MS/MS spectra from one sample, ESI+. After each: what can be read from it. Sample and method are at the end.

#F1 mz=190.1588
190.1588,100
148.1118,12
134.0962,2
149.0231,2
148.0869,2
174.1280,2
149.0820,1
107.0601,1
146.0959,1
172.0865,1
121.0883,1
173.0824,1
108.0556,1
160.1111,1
The ion is C13H20N+. tR 9.2 min.
Peak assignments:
134.0962 C9H12N+ (loss of C4H8)
146.0959 C10H12N+ (loss of C3H8)
148.1118 C10H14N+ (loss of C3H6)
160.1111 C11H14N+ (loss of C2H6)
174.1280 C12H16N+ (loss of CH4)
190.1588 C13H20N+ precursor

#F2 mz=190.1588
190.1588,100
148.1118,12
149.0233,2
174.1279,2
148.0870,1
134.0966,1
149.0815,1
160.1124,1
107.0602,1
The ion is C13H20N+. tR 9.3 min.
Peak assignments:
134.0966 C9H12N+ (loss of C4H8)
148.1118 C10H14N+ (loss of C3H6)
160.1124 C11H14N+ (loss of C2H6)
174.1279 C12H16N+ (loss of CH4)
190.1588 C13H20N+ precursor

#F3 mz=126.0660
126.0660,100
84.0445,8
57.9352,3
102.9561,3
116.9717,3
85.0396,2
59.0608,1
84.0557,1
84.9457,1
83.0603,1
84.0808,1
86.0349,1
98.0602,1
The ion is C5H8N3O+. tR 9.5 min.
Peak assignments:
59.0608 C2H7N2+ (loss of C3HNO)
83.0603 C4H7N2+ (loss of HNCO)
84.0445 C4H6NO+ (loss of CH2N2)
84.0557 C3H6N3+ (loss of C2H2O)
85.0396 C3H5N2O+ (loss of C2H3N)
126.0660 C5H8N3O+ precursor

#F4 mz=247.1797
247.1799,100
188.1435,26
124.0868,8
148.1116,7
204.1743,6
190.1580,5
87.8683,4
The ion is C15H23N2O+. tR 9.1 min.
Peak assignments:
148.1116 C10H14N+ (loss of C5H9NO)
188.1435 C13H18N+ (loss of C2H5NO)
190.1580 C13H20N+ (loss of C2H3NO)
204.1743 C14H22N+ (loss of HNCO)
247.1799 C15H23N2O+ precursor

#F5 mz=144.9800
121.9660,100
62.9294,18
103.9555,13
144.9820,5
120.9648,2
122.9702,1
Not annotated. tR 9.3 min.

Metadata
Species: Rattus norvegicus
Mass spectrometer: Q Exactive
Extract: 50% MeOH
Material: cecum
Method: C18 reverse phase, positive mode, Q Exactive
Setting: site MI
Project: CMI - SEED - Cecum Metabolomics
Keywords: rat, cecum, SEED, CMI
